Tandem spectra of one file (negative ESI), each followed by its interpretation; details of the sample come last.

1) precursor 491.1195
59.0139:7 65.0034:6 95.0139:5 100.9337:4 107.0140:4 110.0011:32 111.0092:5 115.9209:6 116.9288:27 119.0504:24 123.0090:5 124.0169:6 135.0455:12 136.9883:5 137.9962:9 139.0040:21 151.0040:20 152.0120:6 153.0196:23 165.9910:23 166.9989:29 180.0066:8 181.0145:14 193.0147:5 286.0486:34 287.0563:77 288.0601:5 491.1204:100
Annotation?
Assigned ions: 287.0563 C15H11O6-, 181.0145 C8H5O5-, 153.0196 C7H5O4-, 119.0504 C8H7O-. C23H23O12-; most likely C23H24O12 as [M-H]-. No structure assigned. Collision energy 27.5.

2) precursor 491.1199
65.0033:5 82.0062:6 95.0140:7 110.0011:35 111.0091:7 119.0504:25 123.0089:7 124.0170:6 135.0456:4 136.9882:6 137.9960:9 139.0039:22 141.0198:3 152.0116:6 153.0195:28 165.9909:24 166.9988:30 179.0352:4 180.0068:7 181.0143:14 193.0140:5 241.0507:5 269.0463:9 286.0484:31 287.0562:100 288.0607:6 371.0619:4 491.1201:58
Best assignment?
C23H23O12-; most likely C23H24O12 as [M-H]-. No structure assigned. Collision energy 27.5.

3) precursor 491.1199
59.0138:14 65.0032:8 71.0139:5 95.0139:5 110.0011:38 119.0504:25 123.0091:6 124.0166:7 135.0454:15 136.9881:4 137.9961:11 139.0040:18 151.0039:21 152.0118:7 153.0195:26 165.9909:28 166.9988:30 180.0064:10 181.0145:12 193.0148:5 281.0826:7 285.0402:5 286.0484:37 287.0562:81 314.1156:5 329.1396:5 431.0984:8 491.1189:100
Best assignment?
Main product ions: 287.0562 C15H11O6-, 153.0195 C7H5O4-, 119.0504 C8H7O-. C23H23O12-; most likely C23H24O12 as [M-H]-. No structure assigned. Collision energy 27.5.

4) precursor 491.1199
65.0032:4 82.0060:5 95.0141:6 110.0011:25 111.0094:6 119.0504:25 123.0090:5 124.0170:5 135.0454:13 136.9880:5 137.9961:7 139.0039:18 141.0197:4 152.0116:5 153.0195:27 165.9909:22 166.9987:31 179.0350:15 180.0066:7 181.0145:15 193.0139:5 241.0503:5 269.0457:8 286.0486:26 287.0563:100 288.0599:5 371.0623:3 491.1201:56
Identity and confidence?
Fragment formulas: 287.0563 C15H11O6-, 181.0145 C8H5O5-, 179.0350 C9H7O4-, 153.0195 C7H5O4-, 135.0454 C8H7O2-, 119.0504 C8H7O-. C23H23O12-; most likely C23H24O12 as [M-H]-. No structure assigned. Collision energy 27.5.

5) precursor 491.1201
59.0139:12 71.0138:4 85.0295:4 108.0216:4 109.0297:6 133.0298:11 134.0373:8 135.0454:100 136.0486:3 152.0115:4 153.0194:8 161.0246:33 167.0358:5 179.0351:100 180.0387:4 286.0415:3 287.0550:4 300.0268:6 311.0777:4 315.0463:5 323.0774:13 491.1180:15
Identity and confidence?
C23H23O12-; most likely C23H24O12 as [M-H]-. No structure assigned. Collision energy 27.5.

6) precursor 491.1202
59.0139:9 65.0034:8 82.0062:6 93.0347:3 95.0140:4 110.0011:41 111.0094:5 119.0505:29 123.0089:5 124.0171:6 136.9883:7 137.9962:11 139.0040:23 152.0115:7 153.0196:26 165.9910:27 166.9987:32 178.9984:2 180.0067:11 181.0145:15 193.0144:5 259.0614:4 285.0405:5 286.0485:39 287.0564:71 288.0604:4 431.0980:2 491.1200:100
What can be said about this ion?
C23H23O12-; most likely C23H24O12 as [M-H]-. No structure assigned. Collision energy 27.5.

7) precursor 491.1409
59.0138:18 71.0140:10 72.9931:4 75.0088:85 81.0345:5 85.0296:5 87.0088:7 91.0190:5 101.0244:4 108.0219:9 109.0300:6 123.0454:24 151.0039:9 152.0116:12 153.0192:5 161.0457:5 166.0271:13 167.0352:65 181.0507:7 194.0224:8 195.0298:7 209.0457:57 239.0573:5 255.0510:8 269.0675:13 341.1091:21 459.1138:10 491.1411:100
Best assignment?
Composition C20H27O14-; not identified further. Class: Tannins. Collision energy 27.5.

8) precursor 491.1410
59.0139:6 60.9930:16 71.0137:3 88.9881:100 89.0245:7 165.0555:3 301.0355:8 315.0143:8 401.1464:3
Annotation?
Fragment formulas: 89.0245 C3H5O3-, 88.9881 C2HO4-, 60.9930 CHO3-, 59.0139 C2H3O2-. Composition C20H27O14-; not identified further. Collision energy 27.5.

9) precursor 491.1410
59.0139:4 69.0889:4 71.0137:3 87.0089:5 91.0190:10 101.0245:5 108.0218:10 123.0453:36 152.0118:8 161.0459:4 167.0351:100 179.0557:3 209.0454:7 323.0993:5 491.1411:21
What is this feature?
Peaks explained: 209.0454 C10H9O5-, 167.0351 C8H7O4-, 123.0453 C7H7O2-, 87.0089 C3H3O3-. Composition C20H27O14-; not identified further. Class: Tannins. Collision energy 27.5.

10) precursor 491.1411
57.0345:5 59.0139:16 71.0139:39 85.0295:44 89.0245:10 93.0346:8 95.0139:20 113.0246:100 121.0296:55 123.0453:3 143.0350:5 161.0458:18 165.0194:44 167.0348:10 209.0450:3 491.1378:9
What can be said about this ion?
Peaks explained: 121.0296 C7H5O2-, 113.0246 C5H5O3-. Composition C20H27O14-; not identified further. Collision energy 27.5.

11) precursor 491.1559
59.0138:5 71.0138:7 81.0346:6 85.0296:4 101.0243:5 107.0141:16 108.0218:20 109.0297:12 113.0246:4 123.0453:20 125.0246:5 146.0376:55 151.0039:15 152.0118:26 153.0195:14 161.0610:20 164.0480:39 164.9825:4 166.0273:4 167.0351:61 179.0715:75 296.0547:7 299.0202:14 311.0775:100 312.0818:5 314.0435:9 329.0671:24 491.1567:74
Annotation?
Composition C24H27O11-; not identified further. Class: Tannins. Collision energy 27.5.

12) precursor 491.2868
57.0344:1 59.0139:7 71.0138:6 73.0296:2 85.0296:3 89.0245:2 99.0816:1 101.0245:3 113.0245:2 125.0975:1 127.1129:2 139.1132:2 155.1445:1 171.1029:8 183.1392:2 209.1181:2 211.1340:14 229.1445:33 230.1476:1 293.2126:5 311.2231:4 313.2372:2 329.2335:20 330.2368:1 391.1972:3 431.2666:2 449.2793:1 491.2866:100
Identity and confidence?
C24H43O10-; most likely C24H44O10 as [M-H]-. No structure assigned. Class: Fatty Acyls. Collision energy 27.5.
Possible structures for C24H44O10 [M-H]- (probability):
CCCCCC(O)C(C=CC(O)CCCCCCCC(=O)O)OC1OC(CO)C(O)C(O)C1O (in silico) (0.11)
not listed (0.89)

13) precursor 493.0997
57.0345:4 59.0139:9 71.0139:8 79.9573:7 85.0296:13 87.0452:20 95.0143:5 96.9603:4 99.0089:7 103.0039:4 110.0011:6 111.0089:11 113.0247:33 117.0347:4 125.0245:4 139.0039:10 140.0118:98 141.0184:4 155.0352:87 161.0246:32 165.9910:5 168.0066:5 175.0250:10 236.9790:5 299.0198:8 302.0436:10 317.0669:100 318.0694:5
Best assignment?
C22H21O13-; most likely C22H22O13 as [M-H]-. No structure assigned. Collision energy 27.5.

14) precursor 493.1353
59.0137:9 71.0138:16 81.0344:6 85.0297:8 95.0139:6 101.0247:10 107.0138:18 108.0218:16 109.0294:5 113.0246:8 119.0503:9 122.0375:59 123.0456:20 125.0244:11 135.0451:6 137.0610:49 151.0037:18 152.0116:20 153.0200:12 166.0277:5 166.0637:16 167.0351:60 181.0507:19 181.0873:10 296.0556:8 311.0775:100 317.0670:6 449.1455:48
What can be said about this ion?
Fragments: 449.1455 C22H25O10-, 311.0775 C14H15O8-, 181.0507 C9H9O4-, 167.0351 C8H7O4-, 137.0610 C8H9O2-, 123.0456 C7H7O2-. C23H25O12-; most likely C23H26O12 as [M-H]-. No structure assigned. Class: Tannins. Collision energy 27.5.

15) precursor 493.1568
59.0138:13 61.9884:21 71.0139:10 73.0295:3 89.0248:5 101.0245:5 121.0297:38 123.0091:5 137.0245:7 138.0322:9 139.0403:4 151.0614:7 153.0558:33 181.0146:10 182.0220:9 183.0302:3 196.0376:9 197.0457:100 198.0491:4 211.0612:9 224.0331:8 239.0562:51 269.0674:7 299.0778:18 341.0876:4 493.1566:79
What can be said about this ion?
Main product ions: 239.0562 C11H11O6-, 197.0457 C9H9O5-, 121.0297 C7H5O2-. Composition C20H29O14-; not identified further. Class: Tannins. Collision energy 27.5.

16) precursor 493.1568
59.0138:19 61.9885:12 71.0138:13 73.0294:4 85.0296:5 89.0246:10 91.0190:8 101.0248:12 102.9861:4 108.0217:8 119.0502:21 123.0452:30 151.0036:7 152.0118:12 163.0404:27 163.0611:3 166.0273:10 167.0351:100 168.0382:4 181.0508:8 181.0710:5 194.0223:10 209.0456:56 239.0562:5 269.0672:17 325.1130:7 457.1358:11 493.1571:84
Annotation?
Composition C20H29O14-; not identified further. Collision energy 27.5.

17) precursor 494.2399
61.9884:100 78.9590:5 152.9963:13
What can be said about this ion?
Not annotated. Collision energy 27.5.

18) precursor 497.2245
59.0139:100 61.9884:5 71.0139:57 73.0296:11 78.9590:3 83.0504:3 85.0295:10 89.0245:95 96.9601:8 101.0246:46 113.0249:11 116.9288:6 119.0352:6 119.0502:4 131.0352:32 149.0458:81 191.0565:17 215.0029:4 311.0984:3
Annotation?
C21H37O13-; most likely C21H38O13 as [M-H]-. No structure assigned. Collision energy 27.5.

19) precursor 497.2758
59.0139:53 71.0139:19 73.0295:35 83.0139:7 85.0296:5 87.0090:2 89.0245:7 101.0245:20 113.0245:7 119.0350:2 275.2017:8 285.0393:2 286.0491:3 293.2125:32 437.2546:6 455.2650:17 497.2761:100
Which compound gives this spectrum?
Peaks explained: 293.2125 C18H29O3-, 73.0295 C3H5O2-, 59.0139 C2H3O2-. Composition C26H41O9-; not identified further. Collision energy 27.5.

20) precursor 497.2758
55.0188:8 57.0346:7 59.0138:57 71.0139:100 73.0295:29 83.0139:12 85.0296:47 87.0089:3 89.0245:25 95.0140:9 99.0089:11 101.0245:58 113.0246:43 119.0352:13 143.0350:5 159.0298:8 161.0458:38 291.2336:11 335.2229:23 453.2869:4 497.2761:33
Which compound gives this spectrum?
Composition C26H41O9-; not identified further. Class: Prenol lipids. Collision energy 27.5.

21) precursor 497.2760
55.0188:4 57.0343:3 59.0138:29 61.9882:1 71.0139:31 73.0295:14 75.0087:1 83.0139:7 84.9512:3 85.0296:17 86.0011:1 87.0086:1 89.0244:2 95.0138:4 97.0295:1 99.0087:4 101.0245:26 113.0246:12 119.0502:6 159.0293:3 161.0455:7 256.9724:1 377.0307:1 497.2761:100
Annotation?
C26H41O9-; most likely C26H42O9 as [M-H]-. No structure assigned. Class: Prenol lipids. Collision energy 27.5.

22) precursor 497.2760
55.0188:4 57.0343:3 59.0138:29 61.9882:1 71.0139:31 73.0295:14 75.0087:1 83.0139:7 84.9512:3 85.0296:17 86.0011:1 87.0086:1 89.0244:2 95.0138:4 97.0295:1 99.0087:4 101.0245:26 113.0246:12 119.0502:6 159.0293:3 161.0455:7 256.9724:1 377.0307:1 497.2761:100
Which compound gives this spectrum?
Fragment formulas: 101.0245 C4H5O3-, 85.0296 C4H5O2-, 71.0139 C3H3O2-, 59.0138 C2H3O2-. C26H41O9-; most likely C26H42O9 as [M-H]-. No structure assigned. Class: Prenol lipids. Collision energy 27.5.

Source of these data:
Source given for the study: Scutellaria barbata
MS platform: Q Exactive
Study: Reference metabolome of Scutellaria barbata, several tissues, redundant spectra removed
